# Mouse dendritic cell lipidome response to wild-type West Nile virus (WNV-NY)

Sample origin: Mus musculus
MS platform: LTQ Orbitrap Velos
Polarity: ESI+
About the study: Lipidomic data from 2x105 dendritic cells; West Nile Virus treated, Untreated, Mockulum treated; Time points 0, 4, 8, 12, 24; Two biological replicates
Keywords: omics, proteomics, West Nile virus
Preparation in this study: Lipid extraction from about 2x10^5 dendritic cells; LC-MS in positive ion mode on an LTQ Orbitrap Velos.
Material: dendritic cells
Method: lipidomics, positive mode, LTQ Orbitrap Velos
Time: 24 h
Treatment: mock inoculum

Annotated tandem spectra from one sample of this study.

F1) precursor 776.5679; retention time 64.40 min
	91.0554 / 50 [C7H7+]
	93.0711 / 60 [C7H9+]
	95.0866 / 73 [C7H11+]
	105.0712 / 39
	107.0869 / 49 [C8H11+]
	109.1025 / 38
	119.0869 / 54 [C9H11+]
	121.1026 / 49 [C9H13+]
	131.0871 / 41 [C10H11+]
	133.1026 / 47 [C10H13+]
	184.0755 / 161 [C5H15NO4P+]
	292.3034 / 87 [C20H38N+]
	387.2937 / 999 [C25H39O3+]
	390.2811 / 172 [C20H41NO4P+]
Annotation: Ion formula C45H79NO7P+; adduct and structure open. Class: Glycerophospholipids. (p = 1.00)

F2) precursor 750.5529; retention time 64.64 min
	91.0554 / 119 [C7H7+]
	93.0711 / 127 [C7H9+]
	95.0866 / 143 [C7H11+]
	107.0869 / 102 [C8H11+]
	119.0868 / 159 [C9H11+]
	121.1027 / 110 [C9H13+]
	133.1028 / 137 [C10H13+]
	184.0757 / 125 [C5H15NO4P+]
	203.1817 / 173 [C15H23+]
	292.3035 / 142 [C20H38N+]
	361.2779 / 939 [C23H37O3+]
	364.2656 / 164 [C18H39NO4P+]
	387.2937 / 999 [C25H39O3+]
	390.2812 / 302 [C20H41NO4P+]
Annotation: Ion formula C43H77NO7P+; adduct and structure open. Class: Glycerophospholipids. (p = 1.00)

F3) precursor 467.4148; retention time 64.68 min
	95.0868 / 298 [C7H11+]
	97.1024 / 234 [C7H13+]
	109.1026 / 270 [C8H13+]
	111.1183 / 138 [C8H15+]
	123.1184 / 201 [C9H15+]
	135.1186 / 163 [C10H15+]
	349.3506 / 275 [C24H45O+ (loss of C5H10O3)]
	359.3354 / 313
	375.3306 / 154
	377.3460 / 999 [C25H45O2+ (loss of C4H10O2)]
	395.3563 / 145 [C25H47O3+ (loss of C4H8O)]
	413.3675 / 827 [C25H49O4+ (loss of C4H6)]
	449.4046 / 181 [C29H53O3+ (loss of H2O)]
	467.4145 / 805 [C29H55O4+ (precursor)]
Annotation: Best ion formula, uncertain: C29H55O4+. (p = 0.76)

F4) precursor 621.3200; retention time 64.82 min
	159.0823 / 24 [C11H11O+]
	193.0439 / 19
	213.1662 / 30 [C16H21+]
	215.1454 / 75 [C15H19O+]
	223.0544 / 53 [C11H12O3P+]
	243.1770 / 27 [C17H23O+]
	271.2088 / 167 [C19H27O+]
	279.1176 / 155 [C15H20O3P+]
	335.1808 / 192 [C19H28O3P+]
	433.1589 / 78 [C19H31O7P2+ (loss of C14H20)]
	453.1280 / 90 [C21H27O7P2+ (loss of C12H24)]
	509.1909 / 383 [C25H35O7P2+ (loss of C8H16)]
	565.2545 / 112 [C29H43O7P2+ (loss of C4H8)]
	621.3171 / 999 [C33H51O7P2+ (precursor)]
Annotation: Ion C33H51O7P2+, likely [M+H]+ of C33H50O7P2; structure open. Class: Benzene and substituted derivatives. (p = 0.96).
Structure candidates for C33H50O7P2 [M+H]+, most likely first: CC(C)(C)c1ccc(OP2OCC3(CO2)COP(=O)(Oc2ccc(C(C)(C)C)cc2C(C)(C)C)OC3)c(C(C)(C)C)c1, p=0.30 | CC(C)(C)c1ccc(OP2(=O)OCC3(CO2)COP(=O)(c2ccc(C(C)(C)C)cc2C(C)(C)C)OC3)c(C(C)(C)C)c1 (in silico), p=0.04 | none of these, p=0.66

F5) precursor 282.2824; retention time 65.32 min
	95.0867 / 38 [C7H11+ (loss of C11H25NO)]
	97.1023 / 70 [C7H13+ (loss of C11H23NO)]
	100.0769 / 33 [C5H10NO+ (loss of C13H26)]
	109.1024 / 36 [C8H13+ (loss of C10H23NO)]
	111.1181 / 50 [C8H15+ (loss of C10H21NO)]
	114.0926 / 50 [C6H12NO+ (loss of C12H24)]
	121.1026 / 31 [C9H13+ (loss of C9H23NO)]
	128.1084 / 43 [C7H14NO+ (loss of C11H22)]
	135.1183 / 48 [C10H15+ (loss of C8H21NO)]
	142.1242 / 28 [C8H16NO+ (loss of C10H20)]
	149.1342 / 39 [C11H17+ (loss of C7H19NO)]
	247.2448 / 148 [C18H31+ (loss of H2O + NH3)]
	265.2558 / 127 [C18H33O+ (loss of NH3)]
	282.2824 / 999 [C18H36NO+ (precursor)]
Annotation: Ion formula C18H36NO+; adduct and structure open. Class: Fatty Acyls. (p = 1.00)

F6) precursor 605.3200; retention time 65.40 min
	159.0823 / 59 [C11H11O+]
	193.0435 / 47
	213.1663 / 80 [C16H21+]
	215.1457 / 175 [C15H19O+]
	223.0546 / 118 [C11H12O3P+]
	241.0652 / 46
	243.1773 / 73 [C17H23O+]
	271.2090 / 436 [C19H27O+]
	279.1178 / 654 [C15H20O3P+]
	297.1287 / 85
	335.1810 / 594 [C19H28O3P+]
	493.1967 / 55
	549.2593 / 53
	605.3228 / 999 [C33H51O6P2+ (precursor)]
Annotation: [M+H]+, C33H50O6P2, CC(C)(C)c1ccc(OP2OCC3(CO2)COP(Oc2ccc(C(C)(C)C)cc2C(C)(C)C)OC3)c(C(C)(C)C)c1, Bis (2,4-di-tert-butylphenyl) pentaerythritol diphosphite [level 2] A positional isomer or stereoisomer could give the same spectrum.

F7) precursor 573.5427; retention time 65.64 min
	95.0867 / 204 [C7H11+]
	109.1025 / 168 [C8H13+]
	245.2294 / 248 [C18H29+]
	247.2448 / 177 [C18H31+]
	263.2401 / 451 [C18H31O+]
	265.2559 / 263 [C18H33O+]
	275.2401 / 231 [C19H31O+]
	280.2670 / 270 [C18H34NO+]
	282.2827 / 999 [C18H36NO+]
	292.2671 / 896 [C19H34NO+]
	294.2826 / 513 [C19H36NO+]
	309.2939 / 189 [C19H37N2O+]
	556.5153 / 428 [C37H66NO2+ (loss of NH3)]
	573.5422 / 822 [C37H69N2O2+ (precursor)]
Annotation: Ion C37H69N2O2+, likely [M+H]+ of C37H68N2O2; structure open. Class: Fatty Acyls. (p = 0.93).
Structure candidates for C37H68N2O2 [M+H]+, most likely first: CCCCCC=CCC=CCCCCCCCC(=O)NCNC(=O)CCCCCCCC=CCCCCCCCC (in silico), p=0.21 | none of these, p=0.79

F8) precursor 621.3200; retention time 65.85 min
	159.0824 / 24 [C11H11O+]
	213.1664 / 35 [C16H21+]
	215.1457 / 81 [C15H19O+]
	223.0544 / 60 [C11H12O3P+]
	243.1769 / 34 [C17H23O+]
	271.2090 / 188 [C19H27O+]
	279.1176 / 165 [C15H20O3P+]
	327.3414 / 23
	335.1809 / 202 [C19H28O3P+]
	433.1591 / 92 [C19H31O7P2+ (loss of C14H20)]
	453.1279 / 84 [C21H27O7P2+ (loss of C12H24)]
	509.1910 / 394 [C25H35O7P2+ (loss of C8H16)]
	565.2549 / 119 [C29H43O7P2+ (loss of C4H8)]
	621.3174 / 999 [C33H51O7P2+ (precursor)]
Annotation: Ion C33H51O7P2+, likely [M+H]+ of C33H50O7P2; structure open. Class: Benzene and substituted derivatives. (p = 0.96).
Structure candidates for C33H50O7P2 [M+H]+, most likely first: CC(C)(C)c1ccc(OP2OCC3(CO2)COP(=O)(Oc2ccc(C(C)(C)C)cc2C(C)(C)C)OC3)c(C(C)(C)C)c1, p=0.30 | CC(C)(C)c1ccc(OP2(=O)OCC3(CO2)COP(=O)(c2ccc(C(C)(C)C)cc2C(C)(C)C)OC3)c(C(C)(C)C)c1 (in silico), p=0.04 | none of these, p=0.66
